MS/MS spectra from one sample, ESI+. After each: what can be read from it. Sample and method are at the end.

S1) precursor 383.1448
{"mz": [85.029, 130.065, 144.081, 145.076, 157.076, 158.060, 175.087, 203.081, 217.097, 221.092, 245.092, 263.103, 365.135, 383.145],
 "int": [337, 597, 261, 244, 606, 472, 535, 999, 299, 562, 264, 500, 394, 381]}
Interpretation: Ion C17H23N2O8+, likely [M+H]+ of C17H22N2O8; structure open. Energy setting: 27.5.
Peak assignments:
- 85.029 = C4H5O2+
- 130.065 = C9H8N+
- 144.081 = C10H10N+
- 145.076 = C9H9N2+
- 157.076 = C10H9N2+
- 158.060 = C10H8NO+
- 175.087 = C10H11N2O+
- 203.081 = C11H11N2O2+
- 217.097 = C12H13N2O2+
- 221.092 = C11H13N2O3+
- 245.092 = C13H13N2O3+
- 263.103 = C13H15N2O4+
- 365.135 = C17H21N2O7+ (H2O lost)
- 383.145 = C17H23N2O8+ precursor

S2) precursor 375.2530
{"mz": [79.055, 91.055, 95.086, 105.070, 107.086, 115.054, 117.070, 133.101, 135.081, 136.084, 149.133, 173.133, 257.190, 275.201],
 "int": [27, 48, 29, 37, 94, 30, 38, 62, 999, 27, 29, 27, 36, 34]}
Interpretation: Precursor ion composition C23H35O4+; no structure assigned. Energy setting: 27.5.
Peak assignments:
- 91.055 = C7H7+
- 107.086 = C8H11+
- 133.101 = C10H13+
- 135.081 = C9H11O+

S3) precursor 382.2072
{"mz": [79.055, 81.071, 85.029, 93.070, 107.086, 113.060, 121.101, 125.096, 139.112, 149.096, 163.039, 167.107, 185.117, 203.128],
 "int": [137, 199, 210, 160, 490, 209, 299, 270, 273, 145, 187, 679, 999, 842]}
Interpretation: Ion formula C16H32NO9+; adduct and structure open. Energy setting: 27.5.
Peak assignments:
- 79.055 = C6H7+
- 81.071 = C6H9+
- 85.029 = C4H5O2+
- 93.070 = C7H9+
- 107.086 = C8H11+
- 113.060 = C6H9O2+
- 121.101 = C9H13+
- 125.096 = C8H13O+
- 139.112 = C9H15O+
- 149.096 = C10H13O+
- 163.039 = C9H7O3+
- 167.107 = C10H15O2+
- 185.117 = C10H17O3+
- 203.128 = C10H19O4+

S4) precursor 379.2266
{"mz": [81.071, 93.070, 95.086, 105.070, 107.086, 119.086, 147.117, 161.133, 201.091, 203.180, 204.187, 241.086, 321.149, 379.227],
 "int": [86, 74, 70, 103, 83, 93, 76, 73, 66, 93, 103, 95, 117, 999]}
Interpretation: Tentative composition C25H31O3+. Energy setting: 27.5.
Peak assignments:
- 81.071 = C6H9+
- 93.070 = C7H9+
- 95.086 = C7H11+
- 105.070 = C8H9+
- 107.086 = C8H11+
- 119.086 = C9H11+
- 147.117 = C11H15+
- 161.133 = C12H17+
- 201.091 = C13H13O2+
- 203.180 = C15H23+
- 204.187 = C15H24+•
- 241.086 = C15H13O3+
- 321.149 = C21H21O3+ (C4H10 lost)
- 379.227 = C25H31O3+ precursor

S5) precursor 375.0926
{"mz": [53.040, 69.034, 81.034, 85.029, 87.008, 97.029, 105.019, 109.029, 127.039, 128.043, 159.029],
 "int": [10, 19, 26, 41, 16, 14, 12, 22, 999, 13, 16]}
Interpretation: Ion formula C15H19O11+; adduct and structure open. Energy setting: 27.5.
Peak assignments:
- 85.029 = C4H5O2+
- 127.039 = C6H7O3+

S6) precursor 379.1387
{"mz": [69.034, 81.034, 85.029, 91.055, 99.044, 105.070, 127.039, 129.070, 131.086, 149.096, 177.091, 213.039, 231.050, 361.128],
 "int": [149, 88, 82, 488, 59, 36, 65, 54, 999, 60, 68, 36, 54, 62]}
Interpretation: Ion formula C19H23O8+; adduct and structure open. Energy setting: 27.5.
Peak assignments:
- 69.034 = C4H5O+
- 81.034 = C5H5O+
- 85.029 = C4H5O2+
- 91.055 = C7H7+
- 99.044 = C5H7O2+
- 127.039 = C6H7O3+
- 129.070 = C10H9+
- 131.086 = C10H11+
- 149.096 = C10H13O+
- 177.091 = C11H13O2+
- 231.050 = C9H11O7+
- 361.128 = C19H21O7+ (H2O lost)

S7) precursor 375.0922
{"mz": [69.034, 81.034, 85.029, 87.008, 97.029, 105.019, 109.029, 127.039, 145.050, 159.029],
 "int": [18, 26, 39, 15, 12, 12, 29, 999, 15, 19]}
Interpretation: Ion formula C15H19O11+; adduct and structure open. Energy setting: 27.5.
Peak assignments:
- 127.039 = C6H7O3+

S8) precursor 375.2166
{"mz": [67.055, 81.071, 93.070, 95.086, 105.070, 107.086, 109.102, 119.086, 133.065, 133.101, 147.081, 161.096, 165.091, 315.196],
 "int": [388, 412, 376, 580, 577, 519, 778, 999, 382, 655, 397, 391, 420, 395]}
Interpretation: Ion formula C22H31O5+; adduct and structure open. Energy setting: 27.5.
Peak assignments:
- 67.055 = C5H7+
- 81.071 = C6H9+
- 93.070 = C7H9+
- 95.086 = C7H11+
- 105.070 = C8H9+
- 107.086 = C8H11+
- 109.102 = C8H13+
- 119.086 = C9H11+
- 133.065 = C9H9O+
- 133.101 = C10H13+
- 147.081 = C10H11O+
- 161.096 = C11H13O+
- 165.091 = C10H13O2+
- 315.196 = C20H27O3+ (C2H4O2 lost)

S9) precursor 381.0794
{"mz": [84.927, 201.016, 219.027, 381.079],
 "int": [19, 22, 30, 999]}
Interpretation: Ion formula C15H18NaO10+; adduct and structure open. Energy setting: 27.5.
Peak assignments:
- 201.016 = C9H6NaO4+
- 219.027 = C9H8NaO5+
- 381.079 = C15H18NaO10+ precursor

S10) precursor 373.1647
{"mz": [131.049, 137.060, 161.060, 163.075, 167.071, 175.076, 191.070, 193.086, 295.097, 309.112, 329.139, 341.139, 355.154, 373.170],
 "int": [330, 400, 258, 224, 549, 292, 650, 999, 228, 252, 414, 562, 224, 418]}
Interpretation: Ion formula C21H25O6+; adduct and structure open. Energy setting: 27.5.
Peak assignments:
- 131.049 = C9H7O+
- 137.060 = C8H9O2+
- 161.060 = C10H9O2+
- 163.075 = C10H11O2+
- 167.071 = C9H11O3+
- 175.076 = C11H11O2+
- 191.070 = C11H11O3+
- 193.086 = C11H13O3+
- 295.097 = C18H15O4+ (C3H10O2 lost)
- 309.112 = C19H17O4+ (C2H8O2 lost)
- 329.139 = C19H21O5+ (C2H4O lost)
- 341.139 = C20H21O5+ (CH4O lost)
- 355.154 = C21H23O5+ (H2O lost)
- 373.170 = C21H25O6+ precursor

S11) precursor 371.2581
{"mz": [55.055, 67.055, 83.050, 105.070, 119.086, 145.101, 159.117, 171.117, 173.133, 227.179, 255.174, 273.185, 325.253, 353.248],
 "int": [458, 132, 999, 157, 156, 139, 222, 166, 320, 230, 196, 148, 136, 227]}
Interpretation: Ion formula C24H35O3+; adduct and structure open. Energy setting: 27.5.
Peak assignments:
- 55.055 = C4H7+
- 67.055 = C5H7+
- 83.050 = C5H7O+
- 105.070 = C8H9+
- 119.086 = C9H11+
- 145.101 = C11H13+
- 159.117 = C12H15+
- 171.117 = C13H15+
- 173.133 = C13H17+
- 227.179 = C17H23+
- 255.174 = C18H23O+
- 273.185 = C18H25O2+ (C6H10O lost)
- 325.253 = C23H33O+ (CH2O2 lost)
- 353.248 = C24H33O2+ (H2O lost)

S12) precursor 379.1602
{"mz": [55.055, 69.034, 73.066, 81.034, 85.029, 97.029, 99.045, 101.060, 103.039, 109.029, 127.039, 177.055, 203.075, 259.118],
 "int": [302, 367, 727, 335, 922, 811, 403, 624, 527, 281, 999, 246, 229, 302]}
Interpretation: Ion formula C16H27O10+; adduct and structure open. Energy setting: 27.5.
Peak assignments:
- 55.055 = C4H7+
- 69.034 = C4H5O+
- 73.066 = C4H9O+
- 81.034 = C5H5O+
- 85.029 = C4H5O2+
- 97.029 = C5H5O2+
- 99.045 = C5H7O2+
- 101.060 = C5H9O2+
- 103.039 = C4H7O3+
- 109.029 = C6H5O2+
- 127.039 = C6H7O3+
- 177.055 = C10H9O3+
- 259.118 = C12H19O6+

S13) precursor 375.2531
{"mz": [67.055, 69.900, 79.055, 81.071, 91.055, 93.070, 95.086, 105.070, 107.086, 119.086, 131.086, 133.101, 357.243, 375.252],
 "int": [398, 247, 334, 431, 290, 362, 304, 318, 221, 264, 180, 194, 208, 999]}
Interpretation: Ion formula C23H35O4+; adduct and structure open. Energy setting: 27.5.
Peak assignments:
- 67.055 = C5H7+
- 79.055 = C6H7+
- 81.071 = C6H9+
- 91.055 = C7H7+
- 93.070 = C7H9+
- 95.086 = C7H11+
- 105.070 = C8H9+
- 107.086 = C8H11+
- 119.086 = C9H11+
- 131.086 = C10H11+
- 133.101 = C10H13+
- 357.243 = C23H33O3+ (H2O lost)
- 375.252 = C23H35O4+ precursor

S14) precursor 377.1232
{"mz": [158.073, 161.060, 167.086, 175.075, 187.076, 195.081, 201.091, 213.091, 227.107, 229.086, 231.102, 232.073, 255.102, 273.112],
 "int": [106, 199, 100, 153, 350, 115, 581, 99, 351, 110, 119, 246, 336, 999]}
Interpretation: Ion C19H21O8+, likely [M+H]+ of C19H20O8; structure open. Energy setting: 27.5.
Peak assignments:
- 158.073 = C11H10O+•
- 161.060 = C10H9O2+
- 167.086 = C13H11+
- 175.075 = C11H11O2+
- 187.076 = C12H11O2+
- 195.081 = C14H11O+
- 201.091 = C13H13O2+
- 213.091 = C14H13O2+
- 227.107 = C15H15O2+
- 229.086 = C14H13O3+
- 231.102 = C14H15O3+
- 232.073 = C13H12O4+•
- 255.102 = C16H15O3+
- 273.112 = C16H17O4+

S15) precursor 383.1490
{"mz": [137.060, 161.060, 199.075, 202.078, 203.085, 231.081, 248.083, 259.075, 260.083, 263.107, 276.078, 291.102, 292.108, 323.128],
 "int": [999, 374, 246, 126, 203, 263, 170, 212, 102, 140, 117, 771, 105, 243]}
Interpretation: Ion formula C22H23O6+; adduct and structure open. Energy setting: 27.5.
Peak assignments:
- 137.060 = C8H9O2+
- 161.060 = C10H9O2+
- 199.075 = C13H11O2+
- 202.078 = C16H10+•
- 203.085 = C16H11+
- 231.081 = C17H11O+
- 248.083 = C17H12O2+•
- 263.107 = C18H15O2+
- 276.078 = C18H12O3+•
- 291.102 = C19H15O3+ (C3H8O3 lost)
- 323.128 = C20H19O4+ (C2H4O2 lost)

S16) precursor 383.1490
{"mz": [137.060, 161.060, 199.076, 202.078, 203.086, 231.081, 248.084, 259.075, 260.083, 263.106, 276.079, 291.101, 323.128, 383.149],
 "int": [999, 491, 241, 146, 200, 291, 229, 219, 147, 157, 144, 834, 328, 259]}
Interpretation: Ion formula C22H23O6+; adduct and structure open. Energy setting: 27.5.
Peak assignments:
- 137.060 = C8H9O2+
- 161.060 = C10H9O2+
- 199.076 = C13H11O2+
- 202.078 = C16H10+•
- 203.086 = C16H11+
- 231.081 = C17H11O+
- 248.084 = C17H12O2+•
- 260.083 = C18H12O2+•
- 276.079 = C18H12O3+•
- 291.101 = C19H15O3+ (C3H8O3 lost)
- 323.128 = C20H19O4+ (C2H4O2 lost)
- 383.149 = C22H23O6+ precursor

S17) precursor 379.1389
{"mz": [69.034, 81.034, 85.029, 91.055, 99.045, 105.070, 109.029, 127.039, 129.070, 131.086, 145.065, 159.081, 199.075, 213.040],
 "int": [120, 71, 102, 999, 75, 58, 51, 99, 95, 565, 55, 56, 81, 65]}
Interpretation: Ion formula C19H23O8+; adduct and structure open. Energy setting: 27.5.
Peak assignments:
- 69.034 = C4H5O+
- 81.034 = C5H5O+
- 85.029 = C4H5O2+
- 91.055 = C7H7+
- 99.045 = C5H7O2+
- 105.070 = C8H9+
- 109.029 = C6H5O2+
- 127.039 = C6H7O3+
- 129.070 = C10H9+
- 131.086 = C10H11+
- 145.065 = C10H9O+
- 159.081 = C11H11O+
- 199.075 = C13H11O2+
- 213.040 = C9H9O6+

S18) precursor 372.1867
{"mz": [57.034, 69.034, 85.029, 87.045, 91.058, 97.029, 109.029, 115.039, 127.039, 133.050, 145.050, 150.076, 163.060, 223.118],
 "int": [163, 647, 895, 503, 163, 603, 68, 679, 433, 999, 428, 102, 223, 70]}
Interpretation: Ion C14H30NO10+, likely [M+NH4]+ of C14H26O10; structure open. Class: Organooxygen compounds. Energy setting: 27.5.
Chance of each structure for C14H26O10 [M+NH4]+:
- CCCOC1OC(COC2OCC(O)C(O)C2O)C(O)C(O)C1O (25%)
- CC(C)OC1OC(COC2OCC(O)C(O)C2O)C(O)C(O)C1O (4%)
- not listed (71%)
Peak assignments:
- 57.034 = C3H5O+
- 69.034 = C4H5O+
- 85.029 = C4H5O2+
- 87.045 = C4H7O2+
- 97.029 = C5H5O2+
- 109.029 = C6H5O2+
- 115.039 = C5H7O3+
- 127.039 = C6H7O3+
- 133.050 = C5H9O4+
- 145.050 = C6H9O4+
- 150.076 = C5H12NO4+
- 163.060 = C6H11O5+
- 223.118 = C9H19O6+

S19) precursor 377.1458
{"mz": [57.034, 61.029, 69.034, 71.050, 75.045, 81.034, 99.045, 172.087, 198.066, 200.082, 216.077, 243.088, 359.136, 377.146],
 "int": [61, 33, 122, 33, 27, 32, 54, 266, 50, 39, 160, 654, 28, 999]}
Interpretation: [M+H]+ of Riboflavin (C17H20N4O6); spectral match. Cc1cc2nc3c(=O)[nH]c(=O)nc-3n(CC(O)C(O)C(O)CO)c2cc1C Stereochemistry is not determined. Class: Organoheterocyclic compounds > Pteridines and derivatives. Energy setting: 27.5.
Peak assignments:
- 57.034 = C3H5O+
- 61.029 = C2H5O2+
- 69.034 = C4H5O+
- 71.050 = C4H7O+
- 75.045 = C3H7O2+
- 81.034 = C5H5O+
- 99.045 = C5H7O2+
- 172.087 = C10H10N3+
- 198.066 = C11H8N3O+
- 200.082 = C11H10N3O+
- 216.077 = C11H10N3O2+
- 243.088 = C12H11N4O2+
- 359.136 = C17H19N4O5+ (H2O lost)
- 377.146 = C17H21N4O6+ precursor

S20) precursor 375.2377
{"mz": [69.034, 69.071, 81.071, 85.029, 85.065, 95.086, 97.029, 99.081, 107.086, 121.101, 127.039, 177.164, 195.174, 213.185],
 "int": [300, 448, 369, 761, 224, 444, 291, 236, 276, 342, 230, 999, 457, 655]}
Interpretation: Ion formula C19H35O7+; adduct and structure open. Energy setting: 27.5.
Peak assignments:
- 69.034 = C4H5O+
- 69.071 = C5H9+
- 81.071 = C6H9+
- 85.029 = C4H5O2+
- 85.065 = C5H9O+
- 95.086 = C7H11+
- 97.029 = C5H5O2+
- 99.081 = C6H11O+
- 107.086 = C8H11+
- 121.101 = C9H13+
- 127.039 = C6H7O3+
- 177.164 = C13H21+
- 195.174 = C13H23O+
- 213.185 = C13H25O2+

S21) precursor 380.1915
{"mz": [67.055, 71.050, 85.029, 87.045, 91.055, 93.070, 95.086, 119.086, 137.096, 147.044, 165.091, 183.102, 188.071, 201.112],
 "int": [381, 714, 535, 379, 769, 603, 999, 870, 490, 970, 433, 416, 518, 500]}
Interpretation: Ion formula C16H30NO9+; adduct and structure open. Energy setting: 27.5.
Peak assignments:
- 67.055 = C5H7+
- 71.050 = C4H7O+
- 85.029 = C4H5O2+
- 87.045 = C4H7O2+
- 91.055 = C7H7+
- 93.070 = C7H9+
- 95.086 = C7H11+
- 119.086 = C9H11+
- 137.096 = C9H13O+
- 147.044 = C9H7O2+
- 165.091 = C10H13O2+
- 183.102 = C10H15O3+
- 188.071 = C11H10NO2+
- 201.112 = C10H17O4+

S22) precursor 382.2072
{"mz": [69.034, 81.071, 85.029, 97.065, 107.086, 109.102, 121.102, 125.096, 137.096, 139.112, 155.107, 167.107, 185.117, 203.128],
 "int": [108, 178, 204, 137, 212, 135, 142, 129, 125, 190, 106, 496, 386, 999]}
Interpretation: Ion formula C16H32NO9+; adduct and structure open. Energy setting: 27.5.
Peak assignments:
- 69.034 = C4H5O+
- 81.071 = C6H9+
- 85.029 = C4H5O2+
- 97.065 = C6H9O+
- 107.086 = C8H11+
- 109.102 = C8H13+
- 121.102 = C9H13+
- 125.096 = C8H13O+
- 137.096 = C9H13O+
- 139.112 = C9H15O+
- 155.107 = C9H15O2+
- 167.107 = C10H15O2+
- 185.117 = C10H17O3+
- 203.128 = C10H19O4+

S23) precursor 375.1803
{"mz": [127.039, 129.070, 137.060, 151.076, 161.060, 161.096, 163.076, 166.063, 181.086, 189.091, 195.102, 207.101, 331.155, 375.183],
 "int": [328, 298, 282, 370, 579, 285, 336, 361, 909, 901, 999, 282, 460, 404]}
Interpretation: Tentative composition C21H27O6+. Energy setting: 27.5.
Peak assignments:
- 127.039 = C6H7O3+
- 129.070 = C10H9+
- 137.060 = C8H9O2+
- 151.076 = C9H11O2+
- 161.060 = C10H9O2+
- 161.096 = C11H13O+
- 163.076 = C10H11O2+
- 166.063 = C9H10O3+•
- 181.086 = C10H13O3+
- 189.091 = C12H13O2+
- 195.102 = C11H15O3+
- 331.155 = C19H23O5+ (C2H4O lost)
- 375.183 = C21H27O6+ precursor

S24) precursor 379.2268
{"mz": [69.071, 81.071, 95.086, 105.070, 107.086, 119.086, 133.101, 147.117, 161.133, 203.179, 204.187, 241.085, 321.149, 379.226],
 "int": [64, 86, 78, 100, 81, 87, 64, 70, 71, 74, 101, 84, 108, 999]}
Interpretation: Tentative composition C25H31O3+. Energy setting: 27.5.
Peak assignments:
- 69.071 = C5H9+
- 81.071 = C6H9+
- 95.086 = C7H11+
- 105.070 = C8H9+
- 107.086 = C8H11+
- 119.086 = C9H11+
- 133.101 = C10H13+
- 147.117 = C11H15+
- 161.133 = C12H17+
- 203.179 = C15H23+
- 204.187 = C15H24+•
- 321.149 = C21H21O3+ (C4H10 lost)
- 379.226 = C25H31O3+ precursor

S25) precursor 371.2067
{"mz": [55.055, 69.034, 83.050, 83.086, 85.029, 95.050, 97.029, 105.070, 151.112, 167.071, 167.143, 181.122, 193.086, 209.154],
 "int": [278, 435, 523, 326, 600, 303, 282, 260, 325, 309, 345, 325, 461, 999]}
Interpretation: Ion formula C19H31O7+; adduct and structure open. Energy setting: 27.5.
Peak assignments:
- 55.055 = C4H7+
- 69.034 = C4H5O+
- 83.050 = C5H7O+
- 83.086 = C6H11+
- 85.029 = C4H5O2+
- 95.050 = C6H7O+
- 97.029 = C5H5O2+
- 105.070 = C8H9+
- 151.112 = C10H15O+
- 167.071 = C9H11O3+
- 167.143 = C11H19O+
- 181.122 = C11H17O2+
- 193.086 = C11H13O3+
- 209.154 = C13H21O2+

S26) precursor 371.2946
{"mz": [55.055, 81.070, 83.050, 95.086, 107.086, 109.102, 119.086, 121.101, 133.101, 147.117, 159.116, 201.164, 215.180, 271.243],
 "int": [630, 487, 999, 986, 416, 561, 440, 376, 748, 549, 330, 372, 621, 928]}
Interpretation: Ion formula C25H39O2+; adduct and structure open. Class: Steroids and steroid derivatives. Energy setting: 27.5.
Chance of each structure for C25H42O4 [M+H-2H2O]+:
- CC(CC(C)C1CCC2C3C(O)CC4CC(O)CCC4(C)C3CCC12C)C(=O)O (8%)
- Homochenodeoxycholic acid, CC(CCCC(=O)O)C1CCC2C3C(O)CC4CC(O)CCC4(C)C3CCC12C (5%)
- not listed (87%)
Peak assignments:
- 55.055 = C4H7+
- 81.070 = C6H9+
- 83.050 = C5H7O+
- 95.086 = C7H11+
- 107.086 = C8H11+
- 109.102 = C8H13+
- 119.086 = C9H11+
- 121.101 = C9H13+
- 133.101 = C10H13+
- 147.117 = C11H15+
- 159.116 = C12H15+
- 201.164 = C15H21+
- 215.180 = C16H23+
- 271.243 = C20H31+

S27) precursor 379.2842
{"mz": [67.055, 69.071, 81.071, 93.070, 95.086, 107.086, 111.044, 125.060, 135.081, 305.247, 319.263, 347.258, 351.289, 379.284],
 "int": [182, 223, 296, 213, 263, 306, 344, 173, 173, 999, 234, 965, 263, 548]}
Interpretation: Ion formula C23H39O4+; adduct and structure open. Energy setting: 27.5.
Peak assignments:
- 67.055 = C5H7+
- 69.071 = C5H9+
- 81.071 = C6H9+
- 93.070 = C7H9+
- 95.086 = C7H11+
- 107.086 = C8H11+
- 111.044 = C6H7O2+
- 125.060 = C7H9O2+
- 135.081 = C9H11O+
- 305.247 = C20H33O2+ (C3H6O2 lost)
- 319.263 = C21H35O2+ (C2H4O2 lost)
- 347.258 = C22H35O3+ (CH4O lost)
- 351.289 = C22H39O3+ (CO lost)
- 379.284 = C23H39O4+ precursor

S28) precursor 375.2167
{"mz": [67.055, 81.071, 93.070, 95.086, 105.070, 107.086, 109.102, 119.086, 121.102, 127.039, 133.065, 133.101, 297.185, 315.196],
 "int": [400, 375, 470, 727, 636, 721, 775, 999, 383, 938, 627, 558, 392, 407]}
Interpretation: Ion formula C22H31O5+; adduct and structure open. Energy setting: 27.5.
Peak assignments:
- 67.055 = C5H7+
- 81.071 = C6H9+
- 93.070 = C7H9+
- 95.086 = C7H11+
- 105.070 = C8H9+
- 107.086 = C8H11+
- 109.102 = C8H13+
- 119.086 = C9H11+
- 121.102 = C9H13+
- 127.039 = C6H7O3+
- 133.065 = C9H9O+
- 133.101 = C10H13+
- 297.185 = C20H25O2+ (C2H6O3 lost)
- 315.196 = C20H27O3+ (C2H4O2 lost)

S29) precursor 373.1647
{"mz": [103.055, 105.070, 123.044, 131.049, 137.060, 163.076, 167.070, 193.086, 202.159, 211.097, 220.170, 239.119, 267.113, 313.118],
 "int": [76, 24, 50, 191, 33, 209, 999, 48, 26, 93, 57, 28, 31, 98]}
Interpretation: Ion formula C21H25O6+; adduct and structure open. Energy setting: 27.5.
Peak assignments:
- 103.055 = C8H7+
- 123.044 = C7H7O2+
- 131.049 = C9H7O+
- 163.076 = C10H11O2+
- 167.070 = C9H11O3+
- 193.086 = C11H13O3+
- 211.097 = C11H15O4+

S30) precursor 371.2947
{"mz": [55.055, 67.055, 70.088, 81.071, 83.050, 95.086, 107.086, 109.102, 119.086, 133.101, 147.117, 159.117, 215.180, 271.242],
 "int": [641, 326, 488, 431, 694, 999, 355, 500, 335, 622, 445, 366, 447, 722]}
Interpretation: Ion formula C25H39O2+; adduct and structure open. Energy setting: 27.5.
Peak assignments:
- 55.055 = C4H7+
- 67.055 = C5H7+
- 81.071 = C6H9+
- 83.050 = C5H7O+
- 95.086 = C7H11+
- 107.086 = C8H11+
- 109.102 = C8H13+
- 119.086 = C9H11+
- 133.101 = C10H13+
- 147.117 = C11H15+
- 159.117 = C12H15+
- 215.180 = C16H23+
- 271.242 = C20H31+

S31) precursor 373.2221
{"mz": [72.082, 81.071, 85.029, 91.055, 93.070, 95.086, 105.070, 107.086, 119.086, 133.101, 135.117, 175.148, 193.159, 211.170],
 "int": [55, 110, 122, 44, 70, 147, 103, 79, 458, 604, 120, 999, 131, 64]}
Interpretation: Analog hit: Linarionoside B | CC1=C(CCC(C)OC2OC(CO)C(O)C(O)C2O)C(C)(C)CC(O)C1 | [M+H]+ | delta -2.0157 | -H2. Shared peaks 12, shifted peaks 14. That gives C19H32O7 ([M+H]+). Treat the relationship as a lead only. Energy setting: 27.5.
Peak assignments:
- 81.071 = C6H9+
- 85.029 = C4H5O2+
- 91.055 = C7H7+
- 93.070 = C7H9+
- 95.086 = C7H11+
- 105.070 = C8H9+
- 107.086 = C8H11+
- 119.086 = C9H11+
- 133.101 = C10H13+
- 135.117 = C10H15+
- 175.148 = C13H19+
- 193.159 = C13H21O+
- 211.170 = C13H23O2+

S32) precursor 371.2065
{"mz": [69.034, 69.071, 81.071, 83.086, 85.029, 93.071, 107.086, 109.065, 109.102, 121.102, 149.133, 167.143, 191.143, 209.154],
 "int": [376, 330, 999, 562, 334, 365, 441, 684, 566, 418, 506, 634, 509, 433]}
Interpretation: Ion formula C19H31O7+; adduct and structure open. Energy setting: 27.5.
Peak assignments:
- 69.034 = C4H5O+
- 69.071 = C5H9+
- 81.071 = C6H9+
- 83.086 = C6H11+
- 85.029 = C4H5O2+
- 93.071 = C7H9+
- 107.086 = C8H11+
- 109.065 = C7H9O+
- 109.102 = C8H13+
- 121.102 = C9H13+
- 149.133 = C11H17+
- 167.143 = C11H19O+
- 191.143 = C13H19O+
- 209.154 = C13H21O2+

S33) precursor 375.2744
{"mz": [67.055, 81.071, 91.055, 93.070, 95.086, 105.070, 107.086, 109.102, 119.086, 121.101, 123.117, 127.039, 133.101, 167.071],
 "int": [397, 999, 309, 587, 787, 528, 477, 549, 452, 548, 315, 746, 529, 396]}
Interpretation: Ion C20H39O6+, likely [M+H]+ of C20H38O6; structure open. Energy setting: 27.5.
Peak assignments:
- 67.055 = C5H7+
- 81.071 = C6H9+
- 91.055 = C7H7+
- 93.070 = C7H9+
- 95.086 = C7H11+
- 105.070 = C8H9+
- 107.086 = C8H11+
- 109.102 = C8H13+
- 119.086 = C9H11+
- 121.101 = C9H13+
- 123.117 = C9H15+
- 127.039 = C6H7O3+
- 133.101 = C10H13+
- 167.071 = C9H11O3+

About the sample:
Study organism: Solidago canadensis
Instrument: Q Exactive
Data set: Reference metabolome of Solidago canadensis, several tissues, redundant spectra removed
